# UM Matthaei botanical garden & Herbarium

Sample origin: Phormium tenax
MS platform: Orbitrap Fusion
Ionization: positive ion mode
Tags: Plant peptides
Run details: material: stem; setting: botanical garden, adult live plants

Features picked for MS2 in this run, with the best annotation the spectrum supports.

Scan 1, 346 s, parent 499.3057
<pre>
111.0804/100 C7H11O+
139.0750/47 C8H11O2+
369.2058/42 C23H29O4+
481.2972/40 C30H41O5+ (H2O lost)
387.2163/40 C23H31O5+
499.3071/36 precursor
165.0907/31 C10H13O2+
341.2099/23 C22H29O3+
283.1690/22 C19H23O2+
297.1841/22 C20H25O2+
123.0805/19 C8H11O+
315.1944/18 C20H27O3+
323.2006/16 C22H27O2+
343.1912/15 C21H27O4+
161.0960/15 C11H13O+
323.0891/14
135.0803/14 C9H11O+
187.1113/13 C13H15O+
97.0648/13 C6H9O+
153.0907/12 C9H13O2+
183.1163/12 C14H15+
405.2280/12 C23H33O6+ (C7H10 lost)
189.1262/12
309.1841/11 C21H25O2+
281.1905/11 C20H25O+
251.1783/10
137.0963/10 C9H13O+
109.1014/9 C8H13+
149.0956/9 C10H13O+
239.1441/8 C17H19O+
327.1941/8 C21H27O3+
305.1881/8
406.9756/8
159.1161/7 C12H15+
265.1578/7 C19H21O+
253.1590/7 C18H21O+
</pre>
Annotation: Ion formula C30H43O6+; adduct and structure open. Likely class: Steroids and steroid derivatives. Estimated probability 1.00.

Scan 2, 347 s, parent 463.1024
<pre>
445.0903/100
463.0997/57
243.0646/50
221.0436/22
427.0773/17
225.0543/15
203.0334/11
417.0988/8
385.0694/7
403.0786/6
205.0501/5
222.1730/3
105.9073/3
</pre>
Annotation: Unassigned.

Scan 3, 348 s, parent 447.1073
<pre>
429.0958/100 C25H17O7+ (H2O lost)
447.1061/48 precursor
432.0831/31 C24H16O8+•
411.0857/13 C25H15O6+ (2 H2O lost)
387.0852/9 C23H15O6+ (C2H4O2 lost)
405.0955/8 C23H17O7+ (C2H2O lost)
401.1018/5 C24H17O6+ (CH2O2 lost)
414.0725/4
229.0504/3
419.1115/3
</pre>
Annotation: Likely formula C25H18O8 ([M+H]+, ion C25H19O8+). Estimated probability 0.93.

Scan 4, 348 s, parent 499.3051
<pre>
111.0805/100 C7H11O+
481.2944/56 C30H41O5+ (H2O lost)
369.2052/55 C23H29O4+
387.2158/46 C23H31O5+
499.3044/40 precursor
139.0751/39 C8H11O2+
165.0907/32 C10H13O2+
123.0803/26 C8H11O+
341.2104/25 C22H29O3+
323.1996/24 C22H27O2+
315.1949/21 C20H27O3+
283.1686/19 C19H23O2+
189.1270/17 C13H17O+
183.1166/16 C14H15+
343.1898/14 C21H27O4+
187.1116/14 C13H15O+
297.1842/13 C20H25O2+
97.0650/13 C6H9O+
405.2255/11 C23H33O6+ (C7H10 lost)
265.1589/11 C19H21O+
327.1928/11
135.0803/11 C9H11O+
281.1895/11 C20H25O+
309.1846/11 C21H25O2+
325.1789/10 C21H25O3+
439.2823/9
159.1165/9 C12H15+
95.0858/9 C7H11+
351.1942/9 C23H27O3+
149.0960/9 C10H13O+
153.0903/8 C9H13O2+
137.0959/8 C9H13O+
301.1796/8 C19H25O3+
295.2031/8
145.1010/8 C11H13+
463.2791/8
</pre>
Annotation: Ion formula C30H43O6+; adduct and structure open. Likely class: Steroids and steroid derivatives. Estimated probability 1.00.

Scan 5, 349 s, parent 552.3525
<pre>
499.3044/100 C30H43O6+ (2 H2O + NH3 lost)
481.2960/25 C30H41O5+ (H9NO3 lost)
387.2175/17
111.0806/13 C7H11O+
139.0750/9 C8H11O2+
101.1138/8
117.9515/6
</pre>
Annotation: Likely formula C30H46O8 ([M+NH4]+, ion C30H50NO8+). Likely class: Steroids and steroid derivatives. Estimated probability 0.98.
Structure candidates for C30H46O8 [M+NH4]+, most likely first: Cucurbitacin H, CC1(C)C(=O)C(O)CC2C1=CCC1C2(C)C(=O)CC2(C)C(C(C)(O)C(=O)CC(O)C(C)(C)O)C(O)CC12C (14%) | something else (86%)

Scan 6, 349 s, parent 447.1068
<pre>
432.0829/100 C24H16O8+•
447.1060/65 precursor
429.0962/50 C25H17O7+ (H2O lost)
411.0844/8
373.0902/5
387.0882/4 C23H15O6+ (C2H4O2 lost)
405.0929/4
414.0732/4
419.1116/3
229.0487/3
401.0997/3
177.0135/2
233.8393/2
347.8139/2
431.4345/2
288.2754/2
</pre>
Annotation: Likely formula C25H18O8 ([M+H]+, ion C25H19O8+). Estimated probability 0.91.

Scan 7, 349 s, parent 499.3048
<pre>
111.0805/100 C7H11O+
481.2948/71 C30H41O5+ (H2O lost)
387.2167/59 C23H31O5+
369.2051/58 C23H29O4+
139.0750/55 C8H11O2+
499.3059/49 precursor
165.0904/34 C10H13O2+
123.0801/31 C8H11O+
315.1944/31 C20H27O3+
341.2113/29 C22H29O3+
187.1120/20 C13H15O+
283.1686/20 C19H23O2+
463.2840/18 C30H39O4+ (2 H2O lost)
327.1955/18 C21H27O3+
323.1993/17 C22H27O2+
189.1269/17 C13H17O+
297.1842/17 C20H25O2+
343.1900/16 C21H27O4+
135.0804/15 C9H11O+
183.1161/15 C14H15+
97.0652/14 C6H9O+
309.1845/11 C21H25O2+
421.2716/11
109.1014/11 C8H13+
171.1165/10 C13H15+
95.0858/10 C7H11+
113.0959/10 C7H13O+
325.1784/10
199.1113/10 C14H15O+
439.2856/9 C28H39O4+ (C2H4O2 lost)
149.0959/9 C10H13O+
299.1992/9
405.2280/8 C23H33O6+ (C7H10 lost)
351.1946/8 C23H27O3+
205.1209/7
223.1472/7 C17H19+
</pre>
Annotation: Ion formula C30H43O6+; adduct and structure open. Likely class: Steroids and steroid derivatives. Estimated probability 1.00.

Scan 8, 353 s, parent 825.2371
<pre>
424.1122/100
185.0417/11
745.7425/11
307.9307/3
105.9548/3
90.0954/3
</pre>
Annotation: Unknown.

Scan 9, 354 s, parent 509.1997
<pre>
329.1354/100 C17H22NaO5+
509.1996/72 precursor
203.0521/39 C6H12NaO6+
262.0166/4
252.8614/3
</pre>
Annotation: Ion formula C23H34NaO11+; adduct and structure open. Estimated probability 0.91.

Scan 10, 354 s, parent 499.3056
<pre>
111.0805/100 C7H11O+
387.2156/55 C23H31O5+
369.2052/50 C23H29O4+
481.2935/47 C30H41O5+ (H2O lost)
139.0752/45 C8H11O2+
499.3049/44 precursor
165.0908/34 C10H13O2+
341.2104/27 C22H29O3+
315.1952/24 C20H27O3+
123.0804/22 C8H11O+
323.1993/21 C22H27O2+
283.1684/21 C19H23O2+
183.1167/20 C14H15+
297.1846/16 C20H25O2+
97.0651/16 C6H9O+
343.1900/15 C21H27O4+
187.1115/13 C13H15O+
405.2262/13 C23H33O6+ (C7H10 lost)
135.0800/12 C9H11O+
327.1951/12 C21H27O3+
325.1793/11 C21H25O3+
109.1014/11 C8H13+
189.1266/11 C13H17O+
137.0961/11 C9H13O+
309.1842/10 C21H25O2+
281.1892/10 C20H25O+
359.2205/10 C22H31O4+
265.1578/9 C19H21O+
159.1162/9 C12H15+
295.2049/9 C21H27O+
153.0904/8 C9H13O2+
95.0859/8 C7H11+
463.2834/8 C30H39O4+ (2 H2O lost)
305.1891/8 C22H25O+
113.0963/8 C7H13O+
171.1167/8 C13H15+
</pre>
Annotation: Ion formula C30H43O6+; adduct and structure open. Likely class: Steroids and steroid derivatives. Estimated probability 1.00.

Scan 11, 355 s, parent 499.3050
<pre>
111.0805/100 C7H11O+
369.2053/60 C23H29O4+
481.2942/55 C30H41O5+ (H2O lost)
139.0751/53 C8H11O2+
387.2152/53 C23H31O5+
499.3052/50 precursor
165.0909/35 C10H13O2+
341.2105/35 C22H29O3+
123.0803/26 C8H11O+
315.1945/24 C20H27O3+
283.1678/21
323.1992/19 C22H27O2+
183.1167/19 C14H15+
297.1843/16 C20H25O2+
343.1909/16 C21H27O4+
97.0652/15 C6H9O+
137.0953/14 C9H13O+
187.1111/13 C13H15O+
135.0805/13 C9H11O+
309.1843/13 C21H25O2+
405.2276/12 C23H33O6+ (C7H10 lost)
95.0858/11 C7H11+
327.1947/11 C21H27O3+
189.1270/11 C13H17O+
237.1633/10 C18H21+
295.2056/10 C21H27O+
325.1792/10 C21H25O3+
281.1893/10 C20H25O+
183.1011/9 C10H15O3+
263.1794/9 C20H23+
351.1955/9 C23H27O3+
153.0908/8 C9H13O2+
109.1012/8 C8H13+
305.1893/8 C22H25O+
113.0961/8 C7H13O+
265.1585/8 C19H21O+
</pre>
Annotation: Ion formula C30H43O6+; adduct and structure open. Likely class: Steroids and steroid derivatives. Estimated probability 1.00.

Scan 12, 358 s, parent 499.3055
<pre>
111.0805/100 C7H11O+
369.2051/69 C23H29O4+
481.2950/58 C30H41O5+ (H2O lost)
387.2160/53 C23H31O5+
499.3045/47 precursor
139.0751/44 C8H11O2+
343.1904/39 C21H27O4+
315.1953/27 C20H27O3+
165.0913/24 C10H13O2+
341.2106/24 C22H29O3+
123.0806/23 C8H11O+
323.2010/18 C22H27O2+
187.1114/17 C13H15O+
359.2212/15 C22H31O4+
405.2268/15 C23H33O6+ (C7H10 lost)
295.2052/14 C21H27O+
135.0803/14 C9H11O+
283.1687/13 C19H23O2+
95.0857/13 C7H11+
153.0910/13 C9H13O2+
297.1831/12
327.1956/12 C21H27O3+
109.1015/12 C8H13+
189.1264/11
97.0651/11 C6H9O+
149.0960/11 C10H13O+
325.1799/10 C21H25O3+
183.1162/10 C14H15+
301.1800/10 C19H25O3+
309.1848/9 C21H25O2+
113.0962/9 C7H13O+
175.1113/9 C12H15O+
151.1111/9 C10H15O+
305.1895/9 C22H25O+
351.1963/8 C23H27O3+
279.1735/7 C20H23O+
</pre>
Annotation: Ion formula C30H43O6+; adduct and structure open. Likely class: Steroids and steroid derivatives. Estimated probability 1.00.

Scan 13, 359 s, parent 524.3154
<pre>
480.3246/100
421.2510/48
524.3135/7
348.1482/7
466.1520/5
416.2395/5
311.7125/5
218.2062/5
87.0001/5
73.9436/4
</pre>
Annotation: No annotation.

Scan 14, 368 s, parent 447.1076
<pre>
429.0960/100 C25H17O7+ (H2O lost)
447.1063/46 precursor
432.0836/31 C24H16O8+•
411.0859/16 C25H15O6+ (2 H2O lost)
387.0859/11 C23H15O6+ (C2H4O2 lost)
405.0982/6 C23H17O7+ (C2H2O lost)
401.1011/5 C24H17O6+ (CH2O2 lost)
229.0495/4
359.0898/3
383.0862/3
404.0912/2
377.1020/2
</pre>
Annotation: Ion formula C25H19O8+; adduct and structure open. Estimated probability 0.98.

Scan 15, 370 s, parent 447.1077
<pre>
429.0962/100 C25H17O7+ (H2O lost)
447.1065/57 precursor
432.0827/33 C24H16O8+•
411.0851/16 C25H15O6+ (2 H2O lost)
387.0860/9 C23H15O6+ (C2H4O2 lost)
405.0983/6 C23H17O7+ (C2H2O lost)
401.1006/5 C24H17O6+ (CH2O2 lost)
414.0743/4
383.0901/4
404.0881/4
229.0482/3
419.1093/2
359.0919/2
377.1024/2
</pre>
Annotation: Likely formula C25H18O8 ([M+H]+, ion C25H19O8+). Estimated probability 0.93.

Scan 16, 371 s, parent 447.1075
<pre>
432.0833/100 C24H16O8+•
429.0963/94 C25H17O7+ (H2O lost)
447.1061/70 precursor
411.0859/12 C25H15O6+ (2 H2O lost)
387.0845/12
405.0966/7 C23H17O7+ (C2H2O lost)
401.1008/5 C24H17O6+ (CH2O2 lost)
404.0888/4
359.0907/4
377.1010/3
368.8416/3
111.0302/2
54.0313/2
92.1160/2
</pre>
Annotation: Likely formula C25H18O8 ([M+H]+, ion C25H19O8+). Estimated probability 0.92.

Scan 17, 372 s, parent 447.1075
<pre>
429.0960/100 C25H17O7+ (H2O lost)
447.1068/62 precursor
432.0831/49 C24H16O8+•
411.0852/13 C25H15O6+ (2 H2O lost)
405.0945/7
387.0856/7 C23H15O6+ (C2H4O2 lost)
401.1017/6 C24H17O6+ (CH2O2 lost)
414.0735/5
383.0916/3
229.0485/3
419.1127/3
</pre>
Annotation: Likely formula C25H18O8 ([M+H]+, ion C25H19O8+). Estimated probability 0.93.

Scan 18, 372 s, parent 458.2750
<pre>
440.2637/100 C23H38NO7+ (H2O lost)
422.2520/44 C23H36NO6+ (2 H2O lost)
404.2415/38
172.0602/36 C7H10NO4+
386.2313/13 C23H32NO4+ (H8O4 lost)
154.0497/11 C7H8NO3+
112.0395/9 C5H6NO2+
275.2006/9 C18H27O2+
202.0706/8 C8H12NO5+
130.0494/5 C5H8NO3+
82.8719/5
277.2167/4 C18H29O2+
95.0861/4
428.2564/4
338.6801/4
84.0452/4
53.9400/3
</pre>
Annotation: Best ion formula, uncertain: C23H40NO8+. Estimated probability 0.61.
